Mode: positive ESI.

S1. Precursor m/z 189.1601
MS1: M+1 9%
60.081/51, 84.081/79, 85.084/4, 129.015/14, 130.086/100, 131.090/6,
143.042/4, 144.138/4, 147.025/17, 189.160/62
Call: Putatively Nepsilon,nepsilon,nepsilon-trimethyllysine (C9H20N2O2, [M+H]+): C(=O)([O-])C(N)CCCC[N+](C)(C)C. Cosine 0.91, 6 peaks. Retention time: 45 s. CE 35.
Peak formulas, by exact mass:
  60.081 = C3H10N+ protonated trimethylamine
  84.081 = C5H10N+
  130.086 = C6H12NO2+ (loss of C3H9N)
  144.138 = C8H18NO+ (loss of CH3NO)
  189.160 = C9H21N2O2+ (precursor)

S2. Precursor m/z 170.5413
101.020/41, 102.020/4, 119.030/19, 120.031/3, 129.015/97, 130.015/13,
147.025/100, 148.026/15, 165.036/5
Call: Unknown. Retention time: 40 s. CE 35.

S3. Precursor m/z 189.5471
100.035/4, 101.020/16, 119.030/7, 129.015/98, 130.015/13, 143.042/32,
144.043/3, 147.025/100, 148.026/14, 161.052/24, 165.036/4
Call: Not annotated. Retention time: 40 s. CE 35.

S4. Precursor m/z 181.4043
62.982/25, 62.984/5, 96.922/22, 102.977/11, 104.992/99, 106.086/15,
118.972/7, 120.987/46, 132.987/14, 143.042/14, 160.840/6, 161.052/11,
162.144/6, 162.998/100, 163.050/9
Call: Not annotated. Retention time: 47 s. CE 35.

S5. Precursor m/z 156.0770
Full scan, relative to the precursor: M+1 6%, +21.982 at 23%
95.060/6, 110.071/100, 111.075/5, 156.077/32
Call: [M+H]+ of C6H9N3O2: histidine, NC(Cc1c[nH]cn1)C(=O)O. Class: Carboxylic acids and derivatives. Retention time: 45 s. CE 35.
Peak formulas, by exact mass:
  95.060 = C5H7N2+ (loss of CH3NO2)
  110.071 = C5H8N3+ histidine immonium
  156.077 = C6H10N3O2+ (precursor)
Chance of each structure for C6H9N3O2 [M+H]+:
  histidine, NC(Cc1c[nH]cn1)C(=O)O 0.91
  other 0.09

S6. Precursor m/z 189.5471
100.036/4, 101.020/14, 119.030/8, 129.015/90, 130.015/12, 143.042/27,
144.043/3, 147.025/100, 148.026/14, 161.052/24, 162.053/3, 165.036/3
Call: Unknown. Retention time: 39 s. CE 35.

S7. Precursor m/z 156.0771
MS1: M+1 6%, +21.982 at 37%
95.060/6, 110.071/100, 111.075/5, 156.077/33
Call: [M+H]+ of C6H9N3O2: histidine, NC(Cc1c[nH]cn1)C(=O)O. Class: Carboxylic acids and derivatives. Retention time: 46 s. CE 35.
Peak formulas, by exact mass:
  95.060 = C5H7N2+ (loss of CH3NO2)
  110.071 = C5H8N3+ histidine immonium
  156.077 = C6H10N3O2+ (precursor)
Chance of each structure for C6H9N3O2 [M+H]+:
  histidine, NC(Cc1c[nH]cn1)C(=O)O 0.91
  other 0.09

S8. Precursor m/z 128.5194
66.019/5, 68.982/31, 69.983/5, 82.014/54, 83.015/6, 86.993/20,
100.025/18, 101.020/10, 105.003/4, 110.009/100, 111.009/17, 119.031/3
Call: No annotation. Retention time: 39 s. CE 35.

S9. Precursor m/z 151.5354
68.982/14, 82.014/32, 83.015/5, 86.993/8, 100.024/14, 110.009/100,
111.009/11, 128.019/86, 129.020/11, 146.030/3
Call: Unassigned. Retention time: 40 s. CE 35.

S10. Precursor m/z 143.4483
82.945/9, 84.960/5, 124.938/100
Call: No annotation. Retention time: 45 s. CE 35.

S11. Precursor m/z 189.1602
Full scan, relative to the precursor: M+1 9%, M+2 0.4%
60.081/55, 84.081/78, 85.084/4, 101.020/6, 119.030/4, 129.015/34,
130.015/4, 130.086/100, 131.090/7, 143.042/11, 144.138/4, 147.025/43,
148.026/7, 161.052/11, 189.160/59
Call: The ion is C9H21N2O2+. Class: Carboxylic acids and derivatives. Retention time: 46 s. CE 35.
Peak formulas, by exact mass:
  60.081 = C3H10N+
  84.081 = C5H10N+
  130.086 = C6H12NO2+ (loss of C3H9N)
  189.160 = C9H21N2O2+ (precursor)

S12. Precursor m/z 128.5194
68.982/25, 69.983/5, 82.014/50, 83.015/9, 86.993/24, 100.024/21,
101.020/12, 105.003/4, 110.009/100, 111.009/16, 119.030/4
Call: Unassigned. Retention time: 38 s. CE 35.

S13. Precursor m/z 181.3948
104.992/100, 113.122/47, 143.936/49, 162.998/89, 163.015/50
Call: No annotation. Retention time: 45 s. CE 35.

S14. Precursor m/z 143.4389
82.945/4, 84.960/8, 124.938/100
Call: No confident match or formula. Retention time: 44 s. CE 35.

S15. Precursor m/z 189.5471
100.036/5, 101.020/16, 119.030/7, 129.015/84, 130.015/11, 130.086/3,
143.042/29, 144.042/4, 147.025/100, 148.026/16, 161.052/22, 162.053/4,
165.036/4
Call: Unknown. Retention time: 41 s. CE 35.

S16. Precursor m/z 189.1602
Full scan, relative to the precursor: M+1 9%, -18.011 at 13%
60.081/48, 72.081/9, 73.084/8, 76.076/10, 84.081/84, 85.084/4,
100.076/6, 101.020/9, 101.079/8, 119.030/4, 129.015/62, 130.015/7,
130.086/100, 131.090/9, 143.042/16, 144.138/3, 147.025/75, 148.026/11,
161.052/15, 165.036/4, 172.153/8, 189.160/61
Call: The ion is C9H21N2O2+. Class: Carboxylic acids and derivatives. Retention time: 47 s. CE 35.
Peak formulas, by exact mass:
  60.081 = C3H10N+
  72.081 = C4H10N+
  76.076 = C3H10NO+
  84.081 = C5H10N+
  100.076 = C5H10NO+ (loss of C4H11NO)
  130.086 = C6H12NO2+ (loss of C3H9N)
  189.160 = C9H21N2O2+ (precursor)

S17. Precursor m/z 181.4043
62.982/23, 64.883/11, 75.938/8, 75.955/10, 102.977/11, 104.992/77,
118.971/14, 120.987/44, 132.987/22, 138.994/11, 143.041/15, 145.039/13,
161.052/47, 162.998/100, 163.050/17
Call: No annotation. Retention time: 46 s. CE 35.

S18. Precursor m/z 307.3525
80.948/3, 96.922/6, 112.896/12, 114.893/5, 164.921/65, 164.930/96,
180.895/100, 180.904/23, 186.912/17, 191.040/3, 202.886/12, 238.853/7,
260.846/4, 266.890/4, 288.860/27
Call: Not annotated. Retention time: 45 s. CE 35.

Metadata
Instrument: Thermo Orbitrap Exploris 480
Study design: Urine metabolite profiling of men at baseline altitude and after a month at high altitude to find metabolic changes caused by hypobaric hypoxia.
Run type: pooled QC
This injection: material: Urine; chromatography: Reversed phase; ACQUITY UPLC HSS C18 (100 x 2.1mm,1.8um)
Project: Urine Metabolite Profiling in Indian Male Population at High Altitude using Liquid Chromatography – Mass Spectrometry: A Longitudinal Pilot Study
